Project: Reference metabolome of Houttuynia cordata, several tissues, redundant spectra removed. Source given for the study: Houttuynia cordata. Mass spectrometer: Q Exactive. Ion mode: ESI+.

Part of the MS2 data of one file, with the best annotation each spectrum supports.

{"spectrum": "F1", "collision_energy": 27.5, "precursor": 236.0913, "charge": "1+", "mz": [236.0915,218.0809,190.0860,162.0547,106.0501], "intensity": [100,95,10,11,5], "ann": ["C12H14NO4+ precursor","C12H12NO3+ (H2O lost)","C11H12NO2+ (CH2O2 lost)","C9H8NO2+ (C3H6O2 lost)","C3H8NO3+ (C9H6O lost)"]}
Result: Likely formula C12H13NO4 ([M+H]+, ion C12H14NO4+).

{"spectrum": "F2", "collision_energy": 27.5, "precursor": 237.0865, "charge": "1+", "mz": [237.0872,146.0598,74.0243], "intensity": [7,100,6], "ann": ["C11H13N2O4+ precursor","C9H8NO+ (C2H5NO3 lost)","C2H4NO2+ (C9H9NO2 lost)"]}
Result: Composition C11H13N2O4+; not identified further.
Ranked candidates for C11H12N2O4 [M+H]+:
  3-(3-hydroxy-2-oxo-2,3-dihydro-1H-indol-3-yl)-alanine, NC(CC1(O)C(=O)Nc2ccccc21)C(=O)O: 0.34
  O=C(O)C(Cc1c[nH]c2ccc(O)cc12)NO: 0.06
  Formylkynurenine, NC(CC(=O)c1ccccc1NC=O)C(=O)O: 0.04
  none of these: 0.56

{"spectrum": "F3", "collision_energy": 27.5, "precursor": 237.1481, "charge": "1+", "mz": [237.1481,219.1377,181.0857,177.1271,163.0753,159.1167,137.0596,135.0802,121.0648,109.0649,107.0856,93.0702,85.0289,81.0704], "intensity": [100,7,11,6,9,21,8,8,9,11,5,7,5,6], "ann": ["C14H21O3+ precursor","C14H19O2+ (H2O lost)","C10H13O3+ (C4H8 lost)","C12H17O+ (C2H4O2 lost)","C10H11O2+ (C4H10O lost)","C12H15+ (C2H6O3 lost)","C8H9O2+ (C6H12O lost)","C9H11O+ (C5H10O2 lost)","C8H9O+ (C6H12O2 lost)","C7H9O+ (C7H12O2 lost)","C8H11+ (C6H10O3 lost)","C7H9+ (C7H12O3 lost)","C4H5O2+ (C10H16O lost)","C6H9+ (C8H12O3 lost)"]}
Result: Likely formula C14H20O3 ([M+H]+, ion C14H21O3+).

{"spectrum": "F4", "collision_energy": 27.5, "precursor": 240.1014, "charge": "1+", "mz": [240.1022,121.0285,105.0337,104.0498,95.0496], "intensity": [7,5,100,6,8], "ann": ["C15H14NO2+ precursor","C7H5O2+ (C8H9N lost)","C7H5O+ (C8H9NO lost)","C7H6N+ (C8H8O2 lost)","C6H7O+ (C9H7NO lost)"]}
Result: Composition C15H14NO2+; not identified further.

{"spectrum": "F5", "collision_energy": 27.5, "precursor": 240.1016, "charge": "1+", "mz": [240.1027,121.0285,120.0809,105.0338,95.0496], "intensity": [11,100,8,73,4], "ann": ["C15H14NO2+ precursor","C7H5O2+ (C8H9N lost)","C8H10N+ (C7H4O2 lost)","C7H5O+ (C8H9NO lost)","C6H7O+ (C9H7NO lost)"]}
Result: Best ion formula, uncertain: C15H14NO2+.

{"spectrum": "F6", "collision_energy": 27.5, "precursor": 241.1543, "charge": "1+", "mz": [241.1542,213.1599,196.0966,168.1019,152.0704,144.1016,128.1069,104.1072,98.0969,84.0812,70.0657,58.0659], "intensity": [100,1,4,1,1,1,3,12,2,8,3,15], "ann": ["C12H21N2O3+ precursor","C11H21N2O2+ (CO lost)","C10H14NO3+ (C2H7N lost)","C9H14NO2+ (C3H7NO lost)","C8H10NO2+ (C4H11NO lost)","C7H14NO2+ (C5H7NO lost)","C7H14NO+ (C5H7NO2 lost)","C5H14NO+ (C7H7NO2 lost)","C6H12N+ (C6H9NO3 lost)","C5H10N+ (C7H11NO3 lost)","C4H8N+ (C8H13NO3 lost)","C3H8N+ (C9H13NO3 lost)"]}
Result: Composition C12H21N2O3+; not identified further.

{"spectrum": "F7", "collision_energy": 27.5, "precursor": 241.1544, "charge": "1+", "mz": [241.1543,196.0966,168.1016,152.0702,144.1017,128.1070,98.0969,84.0813,81.0340,70.0658,58.0659], "intensity": [100,5,1,1,1,3,1,8,1,2,14], "ann": ["C12H21N2O3+ precursor","C10H14NO3+ (C2H7N lost)","C9H14NO2+ (C3H7NO lost)","C8H10NO2+ (C4H11NO lost)","C7H14NO2+ (C5H7NO lost)","C7H14NO+ (C5H7NO2 lost)","C6H12N+ (C6H9NO3 lost)","C5H10N+ (C7H11NO3 lost)","C5H5O+ (C7H16N2O2 lost)","C4H8N+ (C8H13NO3 lost)","C3H8N+ (C9H13NO3 lost)"]}
Result: Composition C12H21N2O3+; not identified further. Likely class: Carboxylic acids and derivatives.
Ranked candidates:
  N,N-dimethyl-prolyl-proline, C[N+]1(C)CCCC1C(=O)N1CCCC1C(=O)O as [M]+: 0.30
  CN(C)CCC=CC(=O)N1CCCC1C(=O)O as [M+H]+ (in silico): 0.03
  none of these: 0.67

{"spectrum": "F8", "collision_energy": 27.5, "precursor": 241.1794, "charge": "1+", "mz": [181.1584,163.1480,121.1012,107.0857,97.0651,95.0859,93.0703,83.0497,81.0704,79.0548,69.0706,67.0549,55.0550,55.0186], "intensity": [51,31,38,38,42,56,37,100,41,32,37,40,20,30], "ann": ["C12H21O+ (C2H4O2 lost)","C12H19+ (C2H6O3 lost)","C9H13+ (C5H12O3 lost)","C8H11+ (C6H14O3 lost)","C6H9O+ (C8H16O2 lost)","C7H11+ (C7H14O3 lost)","C7H9+ (C7H16O3 lost)","C5H7O+ (C9H18O2 lost)","C6H9+ (C8H16O3 lost)","C6H7+ (C8H18O3 lost)","C5H9+ (C9H16O3 lost)","C5H7+ (C9H18O3 lost)","C4H7+ (C10H18O3 lost)","C3H3O+ (C11H22O2 lost)"]}
Result: Level 3: related to the [M+H-H2O]+ ion of 12-Hydroxy lauric acid, O=C(O)CCCCCCCCCCCO, with +C2H2O (+42.0106 Da). Ion formula C14H25O3+. Likely change: an acetyl group added. Treat the relationship as a lead only.

{"spectrum": "F9", "collision_energy": 27.5, "precursor": 241.2159, "charge": "1+", "mz": [241.2159,97.0652,95.0858,93.0703,87.0446,83.0860,81.0704,79.0548,71.0862,71.0498,69.0706,67.0550,57.0707,55.0550], "intensity": [100,18,2,4,12,2,2,3,2,9,4,10,7,4], "ann": ["C15H29O2+ precursor","C6H9O+ (C9H20O lost)","C7H11+ (C8H18O2 lost)","C7H9+ (C8H20O2 lost)","C4H7O2+ (C11H22 lost)","C6H11+ (C9H18O2 lost)","C6H9+ (C9H20O2 lost)","C6H7+ (C9H22O2 lost)","C5H11+ (C10H18O2 lost)","C4H7O+ (C11H22O lost)","C5H9+ (C10H20O2 lost)","C5H7+ (C10H22O2 lost)","C4H9+ (C11H20O2 lost)","C4H7+ (C11H22O2 lost)"]}
Result: Likely formula C15H28O2 ([M+H]+, ion C15H29O2+).
Ranked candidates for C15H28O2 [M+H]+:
  4-hydroxypentadec-3-en-2-one, CCCCCCCCCCCC(O)=CC(C)=O: 0.14
  CCCCCCCCCCCC(=O)C=COC (in silico): 0.05
  none of these: 0.81

{"spectrum": "F10", "collision_energy": 27.5, "precursor": 242.0808, "charge": "1+", "mz": [121.0285,105.0337], "intensity": [100,4], "ann": ["C7H5O2+ (C7H7NO lost)","C7H5O+ (C7H7NO2 lost)"]}
Result: Composition C14H12NO3+; not identified further.

{"spectrum": "F11", "collision_energy": 27.5, "precursor": 242.1172, "charge": "1+", "mz": [224.1067,105.0338,95.0496], "intensity": [15,100,5], "ann": ["C15H14NO+ (H2O lost)","C7H5O+ (C8H11NO lost)","C6H7O+ (C9H9NO lost)"]}
Result: Likely formula C15H15NO2 ([M+H]+, ion C15H16NO2+).
Ranked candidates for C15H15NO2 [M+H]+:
  Benzamide, N-[(2S)-2-hydroxy-2-phenylethyl]-, O=C(NCC(O)c1ccccc1)c1ccccc1: 0.35
  none of these: 0.65

{"spectrum": "F12", "collision_energy": 27.5, "precursor": 242.1172, "charge": "1+", "mz": [242.1173,121.0649,105.0338,103.0545,95.0495,93.0703,91.0547], "intensity": [22,73,100,7,7,11,5], "ann": ["C15H16NO2+ precursor","C8H9O+ (C7H7NO lost)","C7H5O+ (C8H11NO lost)","C8H7+ (C7H9NO2 lost)","C6H7O+ (C9H9NO lost)","C7H9+ (C8H7NO2 lost)","C7H7+ (C8H9NO2 lost)"]}
Result: Composition C15H16NO2+; not identified further.

{"spectrum": "F13", "collision_energy": 27.5, "precursor": 243.0861, "charge": "1+", "mz": [243.0862,225.0754,207.0649,193.0495,181.0494,169.0494,165.0548,155.0701,140.0466,137.0596,123.0441,111.0443,95.0495,91.0547], "intensity": [22,30,29,31,80,29,18,96,100,22,20,27,18,20], "ann": ["C11H15O6+ precursor","C11H13O5+ (H2O lost)","C11H11O4+ (2 H2O lost)","C10H9O4+ (CH6O2 lost)","C9H9O4+ (C2H6O2 lost)","C8H9O4+ (C3H6O2 lost)","C9H9O3+ (C2H6O3 lost)","C8H11O3+ (C3H4O3 lost)","C7H8O3+•","C8H9O2+ (C3H6O4 lost)","C7H7O2+ (C4H8O4 lost)","C6H7O2+ (C5H8O4 lost)","C6H7O+ (C5H8O5 lost)","C7H7+ (C4H8O6 lost)"]}
Result: Likely formula C11H14O6 ([M+H]+, ion C11H15O6+). Likely class: Organooxygen compounds.
Ranked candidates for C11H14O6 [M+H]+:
  2,3-dihydroxy-1-(4-hydroxy-3,5-dimethoxyphenyl)propan-1-one, COc1cc(C(=O)C(O)CO)cc(OC)c1O: 0.48
  methyl 2-hydroxy-2-(4-hydroxy-3,5-dimethoxyphenyl)acetate, COC(=O)C(O)c1cc(OC)c(O)c(OC)c1: 0.04
  none of these: 0.48

{"spectrum": "F14", "collision_energy": 27.5, "precursor": 245.1281, "charge": "1+", "mz": [245.1283,227.1176,199.1228,198.1151,197.1071,184.0992,183.0915], "intensity": [64,100,70,6,5,6,4], "ann": ["C14H17N2O2+ precursor","C14H15N2O+ (H2O lost)","C13H15N2+ (CH2O2 lost)","","C13H13N2+ (CH4O2 lost)","","C12H11N2+ (C2H6O2 lost)"]}
Result: Composition C14H17N2O2+; not identified further.

{"spectrum": "F15", "collision_energy": 27.5, "precursor": 246.1696, "charge": "1+", "mz": [229.1430,211.1326,197.1170,179.1064,173.1171,161.0961,137.0959,133.1010,127.1117,123.1168,109.1014,95.0496,69.0705,67.0549], "intensity": [6,20,50,22,11,8,9,5,38,14,100,7,6,5], "ann": ["C12H21O4+ (NH3 lost)","C12H19O3+ (H2O + NH3 lost)","C11H17O3+ (CH7NO lost)","C11H15O2+ (CH9NO2 lost)","C9H17O3+ (C3H7NO lost)","C11H13O+ (CH11NO3 lost)","C9H13O+ (C3H11NO3 lost)","C10H13+ (C2H11NO4 lost)","C8H15O+ (C4H9NO3 lost)","C9H15+ (C3H9NO4 lost)","C8H13+ (C4H11NO4 lost)","C6H7O+ (C6H17NO3 lost)","C5H9+ (C7H15NO4 lost)","C5H7+ (C7H17NO4 lost)"]}
Result: Composition C12H24NO4+; not identified further.

{"spectrum": "F16", "collision_energy": 27.5, "precursor": 248.1276, "charge": "1+", "mz": [248.1278,151.0626,150.0548,123.0679,122.0601,95.0733,94.0656], "intensity": [47,100,25,20,27,12,4], "ann": ["C14H18NO3+ precursor","C8H9NO2+•","C8H8NO2+ (C6H10O lost)","C7H9NO+•","C7H8NO+ (C7H10O2 lost)","","C6H8N+ (C8H10O3 lost)"]}
Result: Likely formula C14H17NO3 ([M+H]+, ion C14H18NO3+).
Ranked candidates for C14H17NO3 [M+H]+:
  Cc1ncc2c(c1O)C(C1CCCCC1=O)OC2: 0.28
  C#CCOc1c(C)ncc2c1COC(C)(C)OC2: 0.05
  none of these: 0.67

{"spectrum": "F17", "collision_energy": 27.5, "precursor": 249.1117, "charge": "1+", "mz": [249.1118,204.0778,189.0909,187.0751,171.0803,170.0725,161.0960,159.0802,157.0644,144.0569,141.0694,131.0854,129.0698,128.0620], "intensity": [100,10,7,14,6,8,6,22,7,8,7,14,17,6], "ann": ["C14H17O4+ precursor","C12H12O3+•","C12H13O2+ (C2H4O2 lost)","C12H11O2+ (C2H6O2 lost)","C12H11O+ (C2H6O3 lost)","C12H10O+•","C11H13O+ (C3H4O3 lost)","C11H11O+ (C3H6O3 lost)","C11H9O+ (C3H8O3 lost)","C10H8O+•","C11H9+ (C3H8O4 lost)","C10H11+ (C4H6O4 lost)","C10H9+ (C4H8O4 lost)","C10H8+•"]}
Result: Composition C14H17O4+; not identified further.

{"spectrum": "F18", "collision_energy": 27.5, "precursor": 249.1117, "charge": "1+", "mz": [249.1119,231.1014,204.0778,203.0699,189.0908,187.0752,170.0725,161.0960,159.0803,157.0648,144.0567,141.0694,131.0854,129.0698], "intensity": [100,7,11,7,9,16,7,8,21,6,7,7,15,17], "ann": ["C14H17O4+ precursor","C14H15O3+ (H2O lost)","C12H12O3+•","C12H11O3+ (C2H6O lost)","C12H13O2+ (C2H4O2 lost)","C12H11O2+ (C2H6O2 lost)","C12H10O+•","C11H13O+ (C3H4O3 lost)","C11H11O+ (C3H6O3 lost)","C11H9O+ (C3H8O3 lost)","C10H8O+•","C11H9+ (C3H8O4 lost)","C10H11+ (C4H6O4 lost)","C10H9+ (C4H8O4 lost)"]}
Result: Composition C14H17O4+; not identified further.

{"spectrum": "F19", "collision_energy": 27.5, "precursor": 249.1482, "charge": "1+", "mz": [249.1485,175.1477,163.1480,147.0802,121.1012,121.0649,119.0857,109.0650,107.0857,105.0701,95.0859,93.0703,91.0546,81.0704], "intensity": [24,15,16,20,42,33,31,16,29,20,17,100,25,24], "ann": ["C15H21O3+ precursor","C13H19+ (C2H2O3 lost)","C12H19+ (C3H2O3 lost)","C10H11O+ (C5H10O2 lost)","C9H13+ (C6H8O3 lost)","C8H9O+ (C7H12O2 lost)","C9H11+ (C6H10O3 lost)","C7H9O+ (C8H12O2 lost)","C8H11+ (C7H10O3 lost)","C8H9+ (C7H12O3 lost)","C7H11+ (C8H10O3 lost)","C7H9+ (C8H12O3 lost)","C7H7+ (C8H14O3 lost)","C6H9+ (C9H12O3 lost)"]}
Result: Likely formula C15H20O3 ([M+H]+, ion C15H21O3+).

{"spectrum": "F20", "collision_energy": 27.5, "precursor": 250.1433, "charge": "1+", "mz": [250.1433,233.1169,219.0799,191.0853,137.0595,119.0493,98.9843,97.0651,91.0547,79.0548,69.0705], "intensity": [8,80,7,11,100,14,5,37,19,7,20], "ann": ["C14H20NO3+ precursor","C14H17O3+ (NH3 lost)","","","C8H9O2+ (C6H11NO lost)","C8H7O+ (C6H13NO2 lost)","","C6H9O+ (C8H11NO2 lost)","C7H7+ (C7H13NO3 lost)","C6H7+ (C8H13NO3 lost)","C5H9+ (C9H11NO3 lost)"]}
Result: Composition C14H20NO3+; not identified further.

{"spectrum": "F21", "collision_energy": 27.5, "precursor": 250.1434, "charge": "1+", "mz": [250.1438,206.1174,177.0782,98.9845,88.0762,85.0289], "intensity": [38,100,26,7,78,11], "ann": ["C14H20NO3+ precursor","C12H16NO2+ (C2H4O lost)","C10H11NO2+•","","C4H10NO+ (C10H10O2 lost)","C4H5O2+ (C10H15NO lost)"]}
Result: Composition C14H20NO3+; not identified further.

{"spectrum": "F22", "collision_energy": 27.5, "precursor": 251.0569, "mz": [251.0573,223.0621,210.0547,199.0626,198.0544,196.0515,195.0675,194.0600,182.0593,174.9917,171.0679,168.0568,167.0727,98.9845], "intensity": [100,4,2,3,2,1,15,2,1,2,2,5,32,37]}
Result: Unassigned.

{"spectrum": "F23", "collision_energy": 27.5, "precursor": 251.1274, "charge": "1+", "mz": [251.1261,234.1204,233.1171,206.0814,161.0597,138.0629,137.0596,120.0808,119.0493,98.9845,98.0685,97.0652,91.0547,57.0343], "intensity": [9,22,32,5,16,8,100,7,12,42,7,13,17,21], "ann": ["C14H19O4+ precursor","","C14H17O3+ (H2O lost)","","C10H9O2+ (C4H10O2 lost)","","C8H9O2+ (C6H10O2 lost)","","C8H7O+ (C6H12O3 lost)","","","C6H9O+ (C8H10O3 lost)","C7H7+ (C7H12O4 lost)","C3H5O+ (C11H14O3 lost)"]}
Result: Composition C14H19O4+; not identified further.

{"spectrum": "F24", "collision_energy": 27.5, "precursor": 251.1388, "charge": "1+", "mz": [251.1395,234.1120,205.1340,137.0595,122.0965,107.0494,105.0702,104.0346,98.9845,84.0449,79.0549], "intensity": [17,27,5,5,39,8,100,4,48,30,5], "ann": ["C13H19N2O3+ precursor","C13H16NO3+ (NH3 lost)","C12H17N2O+ (CH2O2 lost)","C8H9O2+ (C5H10N2O lost)","C8H12N+ (C5H7NO3 lost)","C7H7O+ (C6H12N2O2 lost)","C8H9+ (C5H10N2O3 lost)","C3H6NO3+ (C10H13N lost)","","C4H6NO+ (C9H13NO2 lost)","C6H7+ (C7H12N2O3 lost)"]}
Result: Likely formula C13H18N2O3 ([M+H]+, ion C13H19N2O3+).
Ranked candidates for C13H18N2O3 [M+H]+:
  2-amino-5-oxo-5-(2-phenylethylamino)pentanoic acid, NC(CCC(=O)NCCc1ccccc1)C(=O)O (in silico): 0.23
  none of these: 0.77

{"spectrum": "F25", "collision_energy": 27.5, "precursor": 253.1279, "charge": "1+", "mz": [127.0390,109.0286,98.9845,97.0288,91.0759,85.0289,73.0654,69.0342], "intensity": [5,5,93,6,5,19,100,6], "ann": ["C6H7O3+ (C4H14O4 lost)","C6H5O2+ (C4H16O5 lost)","","C5H5O2+ (C5H16O5 lost)","C4H11O2+ (C6H10O5 lost)","C4H5O2+ (C6H16O5 lost)","C4H9O+ (C6H12O6 lost)","C4H5O+ (C6H16O6 lost)"]}
Result: Likely formula C10H20O7 ([M+H]+, ion C10H21O7+).

{"spectrum": "F26", "collision_energy": 27.5, "precursor": 254.0808, "charge": "1+", "mz": [254.0809,236.0704,211.0753,208.0756,183.0802,165.0699,135.0440,121.0285,107.0494], "intensity": [100,12,2,3,3,3,2,50,7], "ann": ["C15H12NO3+ precursor","C15H10NO2+ (H2O lost)","","","","C13H9+ (C2H3NO3 lost)","C8H7O2+ (C7H5NO lost)","C7H5O2+ (C8H7NO lost)","C7H7O+ (C8H5NO2 lost)"]}
Result: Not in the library, but it fragments like 2',3'-Dihydroxyflavone (O=c1cc(-c2cccc(O)c2O)oc2ccccc12) offset by -0.9840 = +HN -O. So [M+H]+ of C15H11NO3. Most simply O replaced by NH (such as acid to amide), position undetermined. The link is tentative.

{"spectrum": "F27", "collision_energy": 27.5, "precursor": 254.0867, "charge": "1+", "mz": [219.0497,188.9248,187.0236,159.0287,131.0339,103.0393,98.9845,87.0445,75.0446,71.0133,61.0291], "intensity": [100,4,5,46,6,16,37,5,17,8,4], "ann": ["C8H11O7+ (H2O + NH3 lost)","","C7H7O6+ (CH9NO2 lost)","C6H7O5+ (C2H9NO3 lost)","C5H7O4+ (C3H9NO4 lost)","C4H7O3+ (C4H9NO5 lost)","","C4H7O2+ (C4H9NO6 lost)","C3H7O2+ (C5H9NO6 lost)","C3H3O2+ (C5H13NO6 lost)","C2H5O2+ (C6H11NO6 lost)"]}
Result: Likely formula C8H12O8 ([M+NH4]+, ion C8H16NO8+).
Ranked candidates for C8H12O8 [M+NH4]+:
  COC(=O)C(O)C(O)(C(=O)OC)C(=O)OC (in silico): 0.13
  COC(=O)C(O)C(O)(CC(=O)O)C(=O)OC: 0.09
  none of these: 0.78

{"spectrum": "F28", "collision_energy": 27.5, "precursor": 254.0867, "charge": "1+", "mz": [219.0497,159.0287,131.0338,103.0393,98.9845,75.0448,71.0136,61.0291], "intensity": [100,45,5,14,18,13,6,5], "ann": ["C8H11O7+ (H2O + NH3 lost)","C6H7O5+ (C2H9NO3 lost)","C5H7O4+ (C3H9NO4 lost)","C4H7O3+ (C4H9NO5 lost)","","C3H7O2+ (C5H9NO6 lost)","C3H3O2+ (C5H13NO6 lost)","C2H5O2+ (C6H11NO6 lost)"]}
Result: Likely formula C8H12O8 ([M+NH4]+, ion C8H16NO8+).
Ranked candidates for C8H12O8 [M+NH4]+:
  COC(=O)C(O)C(O)(C(=O)OC)C(=O)OC (in silico): 0.13
  COC(=O)C(O)C(O)(CC(=O)O)C(=O)OC: 0.09
  none of these: 0.78

{"spectrum": "F29", "collision_energy": 27.5, "precursor": 254.1383, "charge": "1+", "mz": [254.1383,195.0649,177.0543,153.0544,149.0595,125.0597,119.0491,111.0442,93.0339,91.0546,65.0393,60.0815], "intensity": [64,67,6,100,84,42,6,22,13,7,6,83], "ann": ["C13H20NO4+ precursor","C10H11O4+ (C3H9N lost)","C10H9O3+ (C3H11NO lost)","C8H9O3+ (C5H11NO lost)","C9H9O2+ (C4H11NO2 lost)","C7H9O2+ (C6H11NO2 lost)","C8H7O+ (C5H13NO3 lost)","C6H7O2+ (C7H13NO2 lost)","C6H5O+ (C7H15NO3 lost)","C7H7+ (C6H13NO4 lost)","C5H5+ (C8H15NO4 lost)","C3H10N+ (C10H10O4 lost)"]}
Result: Composition C13H20NO4+; not identified further.

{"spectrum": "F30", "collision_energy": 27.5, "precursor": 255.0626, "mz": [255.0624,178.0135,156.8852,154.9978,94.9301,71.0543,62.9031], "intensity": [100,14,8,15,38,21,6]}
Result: Unassigned.

{"spectrum": "F31", "collision_energy": 27.5, "precursor": 256.0963, "charge": "1+", "mz": [256.0960,135.0440,134.0599,122.0601,121.0284,107.0493,105.0337,95.0495], "intensity": [10,10,9,25,14,13,100,8], "ann": ["C15H14NO3+ precursor","C8H7O2+ (C7H7NO lost)","C8H8NO+ (C7H6O2 lost)","C7H8NO+ (C8H6O2 lost)","C7H5O2+ (C8H9NO lost)","C7H7O+ (C8H7NO2 lost)","C7H5O+ (C8H9NO2 lost)","C6H7O+ (C9H7NO2 lost)"]}
Result: Likely formula C15H13NO3 ([M+H]+, ion C15H14NO3+).

{"spectrum": "F32", "collision_energy": 27.5, "precursor": 256.0964, "charge": "1+", "mz": [256.0966,135.0439,134.0600,122.0602,107.0495,105.0338,95.0495,79.0548], "intensity": [7,7,10,66,16,100,9,8], "ann": ["C15H14NO3+ precursor","C8H7O2+ (C7H7NO lost)","C8H8NO+ (C7H6O2 lost)","C7H8NO+ (C8H6O2 lost)","C7H7O+ (C8H7NO2 lost)","C7H5O+ (C8H9NO2 lost)","C6H7O+ (C9H7NO2 lost)","C6H7+ (C9H7NO3 lost)"]}
Result: Likely formula C15H13NO3 ([M+H]+, ion C15H14NO3+).

{"spectrum": "F33", "collision_energy": 27.5, "precursor": 256.2266, "charge": "1+", "mz": [256.2267,199.1692,122.0601,121.0284,105.0337,102.0916,95.0858,86.0605,85.1015,81.0703,71.0862,70.0657,58.0658,57.0706], "intensity": [100,3,3,7,7,10,4,4,3,3,6,2,3,6], "ann": ["C15H30NO2+ precursor","C12H23O2+ (C3H7N lost)","","","","C5H12NO+ (C10H18O lost)","C7H11+ (C8H19NO2 lost)","C4H8NO+ (C11H22O lost)","C6H13+ (C9H17NO2 lost)","C6H9+ (C9H21NO2 lost)","C5H11+ (C10H19NO2 lost)","C4H8N+ (C11H22O2 lost)","C3H8N+ (C12H22O2 lost)","C4H9+ (C11H21NO2 lost)"]}
Result: Composition C15H30NO2+; not identified further.
